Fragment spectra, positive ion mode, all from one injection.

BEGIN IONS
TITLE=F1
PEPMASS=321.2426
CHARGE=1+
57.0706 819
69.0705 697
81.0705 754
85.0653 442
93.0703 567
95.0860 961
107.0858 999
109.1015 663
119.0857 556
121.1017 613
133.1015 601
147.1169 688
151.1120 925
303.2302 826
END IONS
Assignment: Tentative: 5-(1,2,4a,5-tetramethyl-7-oxo-3,4,8,8a-tetrahydro-2H-naphthalen-1-yl)-3-methylpentanoic acid (C20H32O3, [M+H]+), CC1=CC(=O)CC2C1(C)CCC(C)C2(C)CCC(C)CC(=O)O, or a close isomer. The spectrum does not separate it from 6-Oxocativic acid (CC1=CC(=O)C2C(C)(C)CCCC2(C)C1CCC(C)CC(=O)O). (Lipids and lipid-like molecules > Prenol lipids). Observed at 5.3 min.
Assigned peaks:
- 151.1120 C10H15O+
- 147.1169 C11H15+
- 133.1015 C10H13+
- 119.0857 C9H11+
- 109.1015 C8H13+
- 107.0858 C8H11+
- 95.0860 C7H11+
- 93.0703 C7H9+
- 81.0705 C6H9+
- 69.0705 C5H9+
- 57.0706 C4H9+

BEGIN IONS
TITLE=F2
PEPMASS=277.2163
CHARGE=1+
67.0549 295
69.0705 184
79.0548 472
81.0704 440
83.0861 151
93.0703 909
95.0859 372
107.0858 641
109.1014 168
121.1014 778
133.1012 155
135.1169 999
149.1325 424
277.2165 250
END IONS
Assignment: Lipid FA 18:3;O (C18H30O3, [M+H-H2O]+), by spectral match. Observed at 5.2 min.
Assigned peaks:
- 277.2165 precursor
- 149.1325 C11H17+
- 133.1012 C10H13+
- 109.1014 C8H13+
- 107.0858 C8H11+
- 95.0859 C7H11+
- 93.0703 C7H9+
- 83.0861 C6H11+
- 81.0704 C6H9+
- 79.0548 C6H7+
- 69.0705 C5H9+
- 67.0549 C5H7+

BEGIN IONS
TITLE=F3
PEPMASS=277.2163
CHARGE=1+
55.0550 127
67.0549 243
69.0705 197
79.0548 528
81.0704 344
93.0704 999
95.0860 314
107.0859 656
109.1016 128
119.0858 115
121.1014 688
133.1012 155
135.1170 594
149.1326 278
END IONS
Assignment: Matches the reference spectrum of FA 18:3;O: C18H30O3, ion [M+H-H2O]+. Observed at 5.3 min.
Assigned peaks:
- 149.1326 C11H17+
- 133.1012 C10H13+
- 119.0858 C9H11+
- 109.1016 C8H13+
- 107.0859 C8H11+
- 95.0860 C7H11+
- 93.0704 C7H9+
- 81.0704 C6H9+
- 79.0548 C6H7+
- 69.0705 C5H9+
- 67.0549 C5H7+
- 55.0550 C4H7+

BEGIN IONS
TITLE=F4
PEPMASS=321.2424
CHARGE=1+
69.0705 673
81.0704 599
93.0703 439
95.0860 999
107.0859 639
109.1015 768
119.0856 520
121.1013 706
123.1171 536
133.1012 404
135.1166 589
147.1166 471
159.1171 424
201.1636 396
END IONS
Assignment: [M+H]+ of C20H32O3. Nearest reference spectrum Grindelic acid, CC1=CCC2C(C)(C)CCCC2(C)C12CCC(C)(CC(=O)O)O2; the fit is partial, so an isomer is as likely. Alternative with the same formula: CC1=CCC(C(C)(C)O)CCC(C)=CCCC(C(=O)O)=CCC1. Observed at 3.7 min.
Assigned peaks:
- 201.1636 C15H21+
- 159.1171 C12H15+
- 147.1166 C11H15+
- 133.1012 C10H13+
- 123.1171 C9H15+
- 119.0856 C9H11+
- 109.1015 C8H13+
- 107.0859 C8H11+
- 95.0860 C7H11+
- 93.0703 C7H9+
- 81.0704 C6H9+
- 69.0705 C5H9+

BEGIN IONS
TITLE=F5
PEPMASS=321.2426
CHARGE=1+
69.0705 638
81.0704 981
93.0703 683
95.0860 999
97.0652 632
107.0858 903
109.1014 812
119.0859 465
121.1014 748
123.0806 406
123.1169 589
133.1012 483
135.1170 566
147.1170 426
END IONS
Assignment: [M+H]+ of C20H32O3. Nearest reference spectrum 5-(1,2,4a,5-tetramethyl-7-oxo-3,4,8,8a-tetrahydro-2H-naphthalen-1-yl)-3-methylpentanoic acid, CC1=CC(=O)CC2C1(C)CCC(C)C2(C)CCC(C)CC(=O)O; the fit is partial, so an isomer is as likely. Alternative with the same formula: Grindelic acid (CC1=CCC2C(C)(C)CCCC2(C)C12CCC(C)(CC(=O)O)O2). Observed at 4.5 min.
Assigned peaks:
- 147.1170 C11H15+
- 133.1012 C10H13+
- 123.1169 C9H15+
- 123.0806 C8H11O+
- 119.0859 C9H11+
- 109.1014 C8H13+
- 107.0858 C8H11+
- 97.0652 C6H9O+
- 95.0860 C7H11+
- 93.0703 C7H9+
- 81.0704 C6H9+
- 69.0705 C5H9+

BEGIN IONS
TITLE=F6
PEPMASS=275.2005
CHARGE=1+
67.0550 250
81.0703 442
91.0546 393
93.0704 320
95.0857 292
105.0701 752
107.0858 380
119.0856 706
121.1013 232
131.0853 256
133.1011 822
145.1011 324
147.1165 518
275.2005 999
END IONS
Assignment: C18H28O3, seen as [M+H-H2O]+: FA 18:4;O. The places of the oxygens and of any double bond are not determined. Class: fatty acid. Observed at 3.4 min.
Assigned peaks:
- 275.2005 precursor
- 147.1165 C11H15+
- 145.1011 C11H13+
- 133.1011 C10H13+
- 131.0853 C10H11+
- 119.0856 C9H11+
- 107.0858 C8H11+
- 105.0701 C8H9+
- 95.0857 C7H11+
- 93.0704 C7H9+
- 91.0546 C7H7+
- 81.0703 C6H9+
- 67.0550 C5H7+

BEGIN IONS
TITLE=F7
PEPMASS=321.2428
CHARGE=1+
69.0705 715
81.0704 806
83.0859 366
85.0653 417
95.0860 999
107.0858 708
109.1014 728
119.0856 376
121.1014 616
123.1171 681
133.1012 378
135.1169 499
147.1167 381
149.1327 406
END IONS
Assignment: Formula C20H32O3, ion [M+H]+. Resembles 5-(1,2,4a,5-tetramethyl-7-oxo-3,4,8,8a-tetrahydro-2H-naphthalen-1-yl)-3-methylpentanoic acid (CC1=CC(=O)CC2C1(C)CCC(C)C2(C)CCC(C)CC(=O)O) but not peak for peak; possibly an isomer. The spectrum does not separate it from Grindelic acid (CC1=CCC2C(C)(C)CCCC2(C)C12CCC(C)(CC(=O)O)O2). (Lipids and lipid-like molecules > Prenol lipids). Observed at 4.6 min.
Assigned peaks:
- 149.1327 C11H17+
- 147.1167 C11H15+
- 133.1012 C10H13+
- 123.1171 C9H15+
- 119.0856 C9H11+
- 109.1014 C8H13+
- 107.0858 C8H11+
- 95.0860 C7H11+
- 85.0653 C5H9O+
- 83.0859 C6H11+
- 81.0704 C6H9+
- 69.0705 C5H9+

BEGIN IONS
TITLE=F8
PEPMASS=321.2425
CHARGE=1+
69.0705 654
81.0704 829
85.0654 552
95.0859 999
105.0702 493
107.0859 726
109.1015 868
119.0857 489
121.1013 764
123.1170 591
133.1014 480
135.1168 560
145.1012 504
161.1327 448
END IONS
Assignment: Level 3: C20H32O3 | [M+H]+ | Grindelic acid or isomer | CC1=CCC2C(C)(C)CCCC2(C)C12CCC(C)(CC(=O)O)O2 Ambiguous: CC1=CCC(C(C)(C)O)CCC(C)=CCCC(C(=O)O)=CCC1 fits too. Observed at 3.5 min.
Assigned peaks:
- 161.1327 C12H17+
- 145.1012 C11H13+
- 133.1014 C10H13+
- 119.0857 C9H11+
- 109.1015 C8H13+
- 107.0859 C8H11+
- 105.0702 C8H9+
- 95.0859 C7H11+
- 85.0654 C5H9O+
- 81.0704 C6H9+
- 69.0705 C5H9+

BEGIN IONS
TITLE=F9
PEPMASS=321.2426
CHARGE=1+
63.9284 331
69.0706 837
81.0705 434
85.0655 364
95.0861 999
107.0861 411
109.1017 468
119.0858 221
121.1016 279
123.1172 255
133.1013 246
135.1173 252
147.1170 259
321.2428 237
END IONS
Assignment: Formula C20H32O3, ion [M+H]+. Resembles Grindelic acid (CC1=CCC2C(C)(C)CCCC2(C)C12CCC(C)(CC(=O)O)O2) but not peak for peak; possibly an isomer. Class: Prenol lipids. Observed at 5.4 min.
Assigned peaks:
- 321.2428 precursor
- 147.1170 C11H15+
- 133.1013 C10H13+
- 119.0858 C9H11+
- 109.1017 C8H13+
- 107.0861 C8H11+
- 95.0861 C7H11+
- 85.0655 C5H9O+
- 81.0705 C6H9+
- 69.0706 C5H9+

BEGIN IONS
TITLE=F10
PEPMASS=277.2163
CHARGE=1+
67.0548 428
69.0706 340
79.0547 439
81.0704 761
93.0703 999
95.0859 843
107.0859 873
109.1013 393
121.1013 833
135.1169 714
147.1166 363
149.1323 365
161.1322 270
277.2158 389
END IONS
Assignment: C18H30O3, seen as [M+H-H2O]+: FA 18:3;O. Only the carbons, unsaturation and extra oxygens of the chain are known. Observed at 5.0 min.
Assigned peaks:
- 277.2158 precursor
- 161.1322 C12H17+
- 149.1323 C11H17+
- 147.1166 C11H15+
- 109.1013 C8H13+
- 107.0859 C8H11+
- 95.0859 C7H11+
- 93.0703 C7H9+
- 81.0704 C6H9+
- 79.0547 C6H7+
- 69.0706 C5H9+
- 67.0548 C5H7+

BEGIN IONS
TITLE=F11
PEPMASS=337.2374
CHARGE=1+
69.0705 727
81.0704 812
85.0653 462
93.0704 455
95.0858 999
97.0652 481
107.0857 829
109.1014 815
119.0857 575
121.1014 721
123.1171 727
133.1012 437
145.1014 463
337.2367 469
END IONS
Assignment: Level 3: C20H34O5 | [M+H-H2O]+ | C12CCC=C(C(=O)O)C1(CO)CCC(C)C2(C)CCC(CO)CCO or isomer. Class: Prenol lipids. Observed at 4.1 min.
Assigned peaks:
- 337.2367 precursor
- 145.1014 C11H13+
- 133.1012 C10H13+
- 123.1171 C9H15+
- 119.0857 C9H11+
- 109.1014 C8H13+
- 107.0857 C8H11+
- 97.0652 C6H9O+
- 95.0858 C7H11+
- 93.0704 C7H9+
- 85.0653 C5H9O+
- 81.0704 C6H9+
- 69.0705 C5H9+

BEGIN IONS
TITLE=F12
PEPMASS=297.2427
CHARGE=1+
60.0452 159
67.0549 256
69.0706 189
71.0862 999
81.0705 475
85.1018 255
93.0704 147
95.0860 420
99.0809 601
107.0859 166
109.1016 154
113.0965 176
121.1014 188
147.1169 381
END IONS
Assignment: Lipid FA 18:1;O2 (C18H34O4, [M+H-H2O]+), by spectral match. Observed at 4.9 min.
Assigned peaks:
- 147.1169 C11H15+
- 113.0965 C7H13O+
- 109.1016 C8H13+
- 107.0859 C8H11+
- 99.0809 C6H11O+
- 95.0860 C7H11+
- 93.0704 C7H9+
- 85.1018 C6H13+
- 81.0705 C6H9+
- 71.0862 C5H11+
- 69.0706 C5H9+
- 67.0549 C5H7+

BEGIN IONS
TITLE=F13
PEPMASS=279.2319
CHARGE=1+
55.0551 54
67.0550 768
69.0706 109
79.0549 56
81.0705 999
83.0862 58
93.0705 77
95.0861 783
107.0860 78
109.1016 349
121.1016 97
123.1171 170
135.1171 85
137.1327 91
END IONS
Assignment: C18H30O2, seen as [M+H]+: FA 18:3. The chain is known only by its carbons and double bonds. Observed at 5.6 min.
Assigned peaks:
- 137.1327 C10H17+
- 123.1171 C9H15+
- 109.1016 C8H13+
- 107.0860 C8H11+
- 95.0861 C7H11+
- 93.0705 C7H9+
- 83.0862 C6H11+
- 81.0705 C6H9+
- 79.0549 C6H7+
- 69.0706 C5H9+
- 67.0550 C5H7+
- 55.0551 C4H7+

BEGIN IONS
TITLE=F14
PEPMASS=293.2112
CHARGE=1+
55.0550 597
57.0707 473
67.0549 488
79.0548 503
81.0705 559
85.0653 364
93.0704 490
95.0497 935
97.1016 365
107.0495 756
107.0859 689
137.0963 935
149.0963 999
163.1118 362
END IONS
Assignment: FA 18:3;O2, C18H30O4, [M+H-H2O]+ (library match). The places of the oxygens and of any double bond are not determined. Observed at 4.4 min.
Assigned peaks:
- 163.1118 C11H15O+
- 149.0963 C10H13O+
- 137.0963 C9H13O+
- 107.0859 C8H11+
- 107.0495 C7H7O+
- 97.1016 C7H13+
- 95.0497 C6H7O+
- 93.0704 C7H9+
- 81.0705 C6H9+
- 79.0548 C6H7+
- 67.0549 C5H7+
- 57.0707 C4H9+
- 55.0550 C4H7+

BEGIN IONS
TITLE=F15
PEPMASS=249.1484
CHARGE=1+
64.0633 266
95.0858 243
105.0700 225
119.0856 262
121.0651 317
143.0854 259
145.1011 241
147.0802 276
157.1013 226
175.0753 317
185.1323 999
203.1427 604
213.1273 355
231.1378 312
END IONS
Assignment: Putatively Damsin (C15H20O3, [M+H]+): C=C1C(=O)OC2C1CCC(C)C1CCC(=O)C12C The spectrum does not separate it from parthenolide (C=C1C(=O)OC2C1CCC(C)=CCCC1(C)OC21). Compound class: Lipids and lipid-like molecules / Prenol lipids. Observed at 3.5 min.
Assigned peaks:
- 231.1378 C15H19O2+ (H2O lost)
- 213.1273 C15H17O+ (2 H2O lost)
- 203.1427 C14H19O+ (CH2O2 lost)
- 185.1323 C14H17+ (CH2O2 + H2O lost)
- 175.0753 C11H11O2+ (C4H10O lost)
- 157.1013 C12H13+ (C3H8O3 lost)
- 147.0802 C10H11O+
- 145.1011 C11H13+
- 143.0854 C11H11+
- 121.0651 C8H9O+
- 119.0856 C9H11+
- 105.0700 C8H9+
- 95.0858 C7H11+

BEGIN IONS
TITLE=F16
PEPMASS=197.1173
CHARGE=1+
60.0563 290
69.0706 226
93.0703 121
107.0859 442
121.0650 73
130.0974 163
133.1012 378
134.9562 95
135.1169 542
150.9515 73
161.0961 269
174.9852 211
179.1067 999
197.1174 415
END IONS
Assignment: Level 3: C11H16O3 | [M+H]+ | Loliolide or isomer | CC1(C)CC(O)CC2(C)OC(=O)C=C12. Observed at 2.3 min.
Assigned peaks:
- 197.1174 precursor
- 179.1067 C11H15O2+ (H2O lost)
- 161.0961 C11H13O+ (2 H2O lost)
- 133.1012 C10H13+ (CH2O2 + H2O lost)
- 121.0650 C8H9O+ (C3H8O2 lost)
- 107.0859 C8H11+ (C3H6O3 lost)
- 93.0703 C7H9+

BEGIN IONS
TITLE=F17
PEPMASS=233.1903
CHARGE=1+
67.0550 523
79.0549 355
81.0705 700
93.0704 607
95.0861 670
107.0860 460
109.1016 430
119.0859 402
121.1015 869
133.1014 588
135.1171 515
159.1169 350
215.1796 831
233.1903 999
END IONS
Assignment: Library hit: Sclareolide; C16H26O2; [M+H-H2O]+; CC1(C)CCCC2(C)C1CCC1(C)OC(=O)CC12. A positional isomer or stereoisomer could give the same spectrum. Observed at 5.7 min.
Assigned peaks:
- 233.1903 precursor
- 215.1796 C16H23+ (H2O lost)
- 159.1169 C12H15+ (C4H10O lost)
- 133.1014 C10H13+
- 119.0859 C9H11+
- 109.1016 C8H13+
- 107.0860 C8H11+
- 95.0861 C7H11+
- 93.0704 C7H9+
- 81.0705 C6H9+
- 79.0549 C6H7+
- 67.0550 C5H7+

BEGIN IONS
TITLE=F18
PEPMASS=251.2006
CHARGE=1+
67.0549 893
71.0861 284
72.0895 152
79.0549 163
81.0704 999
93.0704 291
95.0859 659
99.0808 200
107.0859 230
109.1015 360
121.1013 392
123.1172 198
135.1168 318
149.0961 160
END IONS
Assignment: [M+H]+ of C16H26O2. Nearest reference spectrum Sclareolide, CC1(C)CCCC2(C)C1CCC1(C)OC(=O)CC12; the fit is partial, so an isomer is as likely. Compound class: Naphthofurans. Observed at 5.1 min.
Assigned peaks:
- 109.1015 C8H13+
- 107.0859 C8H11+
- 95.0859 C7H11+
- 93.0704 C7H9+
- 81.0704 C6H9+
- 79.0549 C6H7+
- 71.0861 C5H11+
- 67.0549 C5H7+

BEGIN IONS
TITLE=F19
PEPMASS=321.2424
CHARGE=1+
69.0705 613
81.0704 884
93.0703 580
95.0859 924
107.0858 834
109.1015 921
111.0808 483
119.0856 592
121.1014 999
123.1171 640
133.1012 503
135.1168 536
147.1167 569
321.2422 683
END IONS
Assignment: [M+H]+ of C20H32O3. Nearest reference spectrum 5-(1,2,4a,5-tetramethyl-7-oxo-3,4,8,8a-tetrahydro-2H-naphthalen-1-yl)-3-methylpentanoic acid, CC12CCC(C)C(C)(CCC(C)CC(=O)O)C1CC(=O)C=C2C; the fit is partial, so an isomer is as likely. Ambiguous: Grindelic acid (CC1=CCC2C(C)(C)CCCC2(C)C12CCC(C)(CC(=O)O)O2) fits too. Observed at 4.2 min.
Assigned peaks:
- 321.2422 precursor
- 147.1167 C11H15+
- 133.1012 C10H13+
- 123.1171 C9H15+
- 119.0856 C9H11+
- 111.0808 C7H11O+
- 109.1015 C8H13+
- 107.0858 C8H11+
- 95.0859 C7H11+
- 93.0703 C7H9+
- 81.0704 C6H9+
- 69.0705 C5H9+

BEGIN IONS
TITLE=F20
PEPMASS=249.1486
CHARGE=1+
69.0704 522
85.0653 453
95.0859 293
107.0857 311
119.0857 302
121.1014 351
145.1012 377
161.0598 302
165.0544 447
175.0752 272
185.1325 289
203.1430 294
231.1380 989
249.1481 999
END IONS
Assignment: [M+H]+ of C15H20O3. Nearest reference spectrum parthenolide, C=C1C(=O)OC2C1CCC(C)=CCCC1(C)OC21; the fit is partial, so an isomer is as likely. Compound class: Lipids and lipid-like molecules > Prenol lipids. Observed at 4.5 min.
Assigned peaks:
- 249.1481 precursor
- 231.1380 C15H19O2+ (H2O lost)
- 203.1430 C14H19O+ (CH2O2 lost)
- 185.1325 C14H17+ (CH2O2 + H2O lost)
- 175.0752 C11H11O2+ (C4H10O lost)
- 145.1012 C11H13+
- 119.0857 C9H11+
- 107.0857 C8H11+
- 95.0859 C7H11+
- 69.0704 C5H9+

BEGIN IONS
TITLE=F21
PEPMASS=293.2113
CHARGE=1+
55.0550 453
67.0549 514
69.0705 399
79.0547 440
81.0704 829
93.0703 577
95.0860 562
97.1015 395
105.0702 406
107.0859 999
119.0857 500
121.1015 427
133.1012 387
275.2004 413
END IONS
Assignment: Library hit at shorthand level: FA 18:3;O2 | C18H30O4 | [M+H-H2O]+. Belongs to fatty acid. Observed at 5.4 min.
Assigned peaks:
- 275.2004 C18H27O2+ (H2O lost)
- 133.1012 C10H13+
- 119.0857 C9H11+
- 107.0859 C8H11+
- 105.0702 C8H9+
- 97.1015 C7H13+
- 95.0860 C7H11+
- 93.0703 C7H9+
- 81.0704 C6H9+
- 79.0547 C6H7+
- 69.0705 C5H9+
- 67.0549 C5H7+
- 55.0550 C4H7+

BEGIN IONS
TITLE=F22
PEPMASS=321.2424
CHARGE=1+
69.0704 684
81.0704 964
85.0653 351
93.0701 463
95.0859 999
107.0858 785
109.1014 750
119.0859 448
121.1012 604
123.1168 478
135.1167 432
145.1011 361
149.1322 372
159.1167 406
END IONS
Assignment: C20H32O3, [M+H]+: 5-(1,2,4a,5-tetramethyl-7-oxo-3,4,8,8a-tetrahydro-2H-naphthalen-1-yl)-3-methylpentanoic acid or an isomer (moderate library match). CC1=CC(=O)CC2C1(C)CCC(C)C2(C)CCC(C)CC(=O)O Alternative with the same formula: Grindelic acid (CC1=CCC2C(C)(C)CCCC2(C)C12CCC(C)(CC(=O)O)O2). Observed at 4.0 min.
Assigned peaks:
- 159.1167 C12H15+
- 149.1322 C11H17+
- 145.1011 C11H13+
- 123.1168 C9H15+
- 119.0859 C9H11+
- 109.1014 C8H13+
- 107.0858 C8H11+
- 95.0859 C7H11+
- 93.0701 C7H9+
- 85.0653 C5H9O+
- 81.0704 C6H9+
- 69.0704 C5H9+

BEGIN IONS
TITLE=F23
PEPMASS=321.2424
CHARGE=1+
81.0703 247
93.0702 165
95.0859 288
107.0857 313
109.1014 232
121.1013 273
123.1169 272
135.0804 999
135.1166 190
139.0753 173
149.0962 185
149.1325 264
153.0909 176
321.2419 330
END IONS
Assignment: Formula C20H32O3, ion [M+H]+. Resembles 5-(1,2,4a,5-tetramethyl-7-oxo-3,4,8,8a-tetrahydro-2H-naphthalen-1-yl)-3-methylpentanoic acid (CC1=CC(=O)CC2C1(C)CCC(C)C2(C)CCC(C)CC(=O)O) but not peak for peak; possibly an isomer. Class: Lipids and lipid-like molecules > Prenol lipids. Observed at 4.7 min.
Assigned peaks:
- 321.2419 precursor
- 149.1325 C11H17+
- 149.0962 C10H13O+
- 135.0804 C9H11O+
- 123.1169 C9H15+
- 109.1014 C8H13+
- 107.0857 C8H11+
- 95.0859 C7H11+
- 93.0702 C7H9+
- 81.0703 C6H9+

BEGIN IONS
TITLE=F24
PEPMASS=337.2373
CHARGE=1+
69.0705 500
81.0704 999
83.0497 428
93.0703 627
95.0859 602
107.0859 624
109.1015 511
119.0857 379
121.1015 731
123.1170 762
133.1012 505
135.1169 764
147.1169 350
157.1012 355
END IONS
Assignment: C20H34O5, [M+H-H2O]+: CC1CCC2(CO)C(C(=O)O)=CCCC2C1(C)CCC(CO)CCO or an isomer (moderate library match). Belongs to Lipids and lipid-like molecules > Prenol lipids. Observed at 4.8 min.
Assigned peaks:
- 157.1012 C12H13+
- 147.1169 C11H15+
- 133.1012 C10H13+
- 123.1170 C9H15+
- 119.0857 C9H11+
- 109.1015 C8H13+
- 107.0859 C8H11+
- 95.0859 C7H11+
- 93.0703 C7H9+
- 83.0497 C5H7O+
- 81.0704 C6H9+
- 69.0705 C5H9+

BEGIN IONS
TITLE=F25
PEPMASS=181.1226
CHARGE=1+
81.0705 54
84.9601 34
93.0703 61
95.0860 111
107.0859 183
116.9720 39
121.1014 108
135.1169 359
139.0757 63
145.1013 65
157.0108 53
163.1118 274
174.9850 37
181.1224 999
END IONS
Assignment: Level 2: Dihydroactinidiolide | C11H16O2 | [M+H]+ | CC1(C)CCCC2(C)OC(=O)C=C12 A positional isomer or stereoisomer could give the same spectrum. Compound class: Benzofurans. Observed at 3.7 min.
Assigned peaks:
- 181.1224 precursor
- 163.1118 C11H15O+ (H2O lost)
- 145.1013 C11H13+ (2 H2O lost)
- 139.0757 C8H11O2+ (C3H6 lost)
- 107.0859 C8H11+ (C3H6O2 lost)
- 95.0860 C7H11+ (C4H6O2 lost)
- 93.0703 C7H9+ (C4H8O2 lost)
- 81.0705 C6H9+

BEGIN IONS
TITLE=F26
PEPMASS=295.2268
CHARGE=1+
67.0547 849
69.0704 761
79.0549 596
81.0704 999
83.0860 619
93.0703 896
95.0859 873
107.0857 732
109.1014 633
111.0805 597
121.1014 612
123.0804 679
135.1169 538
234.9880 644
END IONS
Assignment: FA 18:3;O, C18H30O3, [M+H]+ (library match). Observed at 3.6 min.
Assigned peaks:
- 123.0804 C8H11O+
- 109.1014 C8H13+
- 107.0857 C8H11+
- 95.0859 C7H11+
- 93.0703 C7H9+
- 83.0860 C6H11+
- 81.0704 C6H9+
- 79.0549 C6H7+
- 69.0704 C5H9+
- 67.0547 C5H7+

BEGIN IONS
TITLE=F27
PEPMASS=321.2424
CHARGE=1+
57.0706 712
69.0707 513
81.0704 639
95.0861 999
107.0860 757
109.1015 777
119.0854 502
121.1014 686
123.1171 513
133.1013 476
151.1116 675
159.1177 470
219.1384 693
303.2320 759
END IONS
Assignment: C20H32O3, [M+H]+: 6-Oxocativic acid or an isomer (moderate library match). C(CC(C)CC(=O)O)C1C(C)=CC(=O)C2C(C)(C)CCCC12C The spectrum does not separate it from CC1=C(CCC(C)CC(=O)O)C2(C)CCCC(C)(C)C2C(=O)C1. Observed at 5.3 min.
Assigned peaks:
- 303.2320 C20H31O2+ (H2O lost)
- 159.1177 C12H15+
- 151.1116 C10H15O+
- 133.1013 C10H13+
- 123.1171 C9H15+
- 119.0854 C9H11+
- 109.1015 C8H13+
- 107.0860 C8H11+
- 95.0861 C7H11+
- 81.0704 C6H9+

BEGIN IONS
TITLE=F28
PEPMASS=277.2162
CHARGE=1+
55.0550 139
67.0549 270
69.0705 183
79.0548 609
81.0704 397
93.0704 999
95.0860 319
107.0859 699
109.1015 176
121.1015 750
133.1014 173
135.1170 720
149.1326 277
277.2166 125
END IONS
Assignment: FA 18:3;O, C18H30O3, [M+H-H2O]+ (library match). Only the carbons, unsaturation and extra oxygens of the chain are known. Observed at 5.3 min.
Assigned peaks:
- 277.2166 precursor
- 149.1326 C11H17+
- 133.1014 C10H13+
- 109.1015 C8H13+
- 107.0859 C8H11+
- 95.0860 C7H11+
- 93.0704 C7H9+
- 81.0704 C6H9+
- 79.0548 C6H7+
- 69.0705 C5H9+
- 67.0549 C5H7+
- 55.0550 C4H7+

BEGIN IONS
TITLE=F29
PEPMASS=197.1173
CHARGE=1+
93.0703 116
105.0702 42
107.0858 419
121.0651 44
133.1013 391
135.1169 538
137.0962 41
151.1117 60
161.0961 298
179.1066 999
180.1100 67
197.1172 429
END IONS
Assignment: Loliolide, C11H16O3, [M+H]+, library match (level 2). SMILES CC1(C)CC(O)CC2(C)OC(=O)C=C12. Observed at 2.2 min.
Assigned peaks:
- 197.1172 precursor
- 179.1066 C11H15O2+ (H2O lost)
- 161.0961 C11H13O+ (2 H2O lost)
- 151.1117 C10H15O+ (CH2O2 lost)
- 137.0962 C9H13O+ (C2H4O2 lost)
- 133.1013 C10H13+ (CH2O2 + H2O lost)
- 121.0651 C8H9O+ (C3H8O2 lost)
- 107.0858 C8H11+ (C3H6O3 lost)
- 105.0702 C8H9+ (C3H8O3 lost)
- 93.0703 C7H9+

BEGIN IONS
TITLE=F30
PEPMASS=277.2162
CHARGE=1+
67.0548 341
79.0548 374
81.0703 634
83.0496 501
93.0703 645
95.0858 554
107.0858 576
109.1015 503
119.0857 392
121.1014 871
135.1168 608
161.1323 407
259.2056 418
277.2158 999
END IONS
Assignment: Lipid FA 18:4 (C18H28O2, [M+H]+), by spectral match. (fatty acid). Observed at 3.6 min.
Assigned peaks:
- 277.2158 precursor
- 259.2056 C18H27O+ (H2O lost)
- 161.1323 C12H17+
- 119.0857 C9H11+
- 109.1015 C8H13+
- 107.0858 C8H11+
- 95.0858 C7H11+
- 93.0703 C7H9+
- 81.0703 C6H9+
- 79.0548 C6H7+
- 67.0548 C5H7+

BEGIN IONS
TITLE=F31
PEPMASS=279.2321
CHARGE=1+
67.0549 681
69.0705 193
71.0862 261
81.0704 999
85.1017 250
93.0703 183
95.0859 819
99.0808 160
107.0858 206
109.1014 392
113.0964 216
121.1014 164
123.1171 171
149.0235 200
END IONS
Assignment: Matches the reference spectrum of FA 18:2;O: C18H32O3, ion [M+H-H2O]+. The places of the oxygens and of any double bond are not determined. Observed at 4.8 min.
Assigned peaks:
- 123.1171 C9H15+
- 113.0964 C7H13O+
- 109.1014 C8H13+
- 107.0858 C8H11+
- 99.0808 C6H11O+
- 95.0859 C7H11+
- 93.0703 C7H9+
- 85.1017 C6H13+
- 81.0704 C6H9+
- 71.0862 C5H11+
- 69.0705 C5H9+
- 67.0549 C5H7+

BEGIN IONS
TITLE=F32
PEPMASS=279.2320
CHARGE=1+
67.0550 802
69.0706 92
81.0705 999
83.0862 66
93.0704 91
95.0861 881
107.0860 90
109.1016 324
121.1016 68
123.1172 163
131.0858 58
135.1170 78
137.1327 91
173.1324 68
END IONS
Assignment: [M+H]+ of FA 18:3, C18H30O2; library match, given at the level the spectrum supports. Double-bond position and branching are not determined. Observed at 5.7 min.
Assigned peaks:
- 137.1327 C10H17+
- 131.0858 C10H11+
- 123.1172 C9H15+
- 109.1016 C8H13+
- 107.0860 C8H11+
- 95.0861 C7H11+
- 93.0704 C7H9+
- 83.0862 C6H11+
- 81.0705 C6H9+
- 69.0706 C5H9+
- 67.0550 C5H7+

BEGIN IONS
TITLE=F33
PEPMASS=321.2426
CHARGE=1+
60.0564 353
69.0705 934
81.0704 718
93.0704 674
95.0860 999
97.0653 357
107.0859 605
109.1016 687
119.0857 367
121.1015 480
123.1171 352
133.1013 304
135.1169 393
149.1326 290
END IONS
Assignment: C20H32O3, [M+H]+: 5-(1,2,4a,5-tetramethyl-7-oxo-3,4,8,8a-tetrahydro-2H-naphthalen-1-yl)-3-methylpentanoic acid or an isomer (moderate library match). CC(CCC1(C)C(C)CCC2(C)C(C)=CC(=O)CC21)CC(=O)O The spectrum does not separate it from Grindelic acid (CC1=CCC2C(C)(C)CCCC2(C)C12CCC(C)(CC(=O)O)O2). Class: Prenol lipids. Observed at 4.2 min.
Assigned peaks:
- 149.1326 C11H17+
- 133.1013 C10H13+
- 123.1171 C9H15+
- 119.0857 C9H11+
- 109.1016 C8H13+
- 107.0859 C8H11+
- 97.0653 C6H9O+
- 95.0860 C7H11+
- 93.0704 C7H9+
- 81.0704 C6H9+
- 69.0705 C5H9+

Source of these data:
Sample origin: Euphorbiaceae
Acquired on: Q-Exactive Plus
Preparation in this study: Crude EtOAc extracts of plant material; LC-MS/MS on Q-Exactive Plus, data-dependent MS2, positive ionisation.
Extract: ethyl acetate
Material: plant crude extract
Method: Q-Exactive Plus, ddMS2, positive mode
Setting: New Caledonia
Study: New Caledonian Euphorbiaceae part2
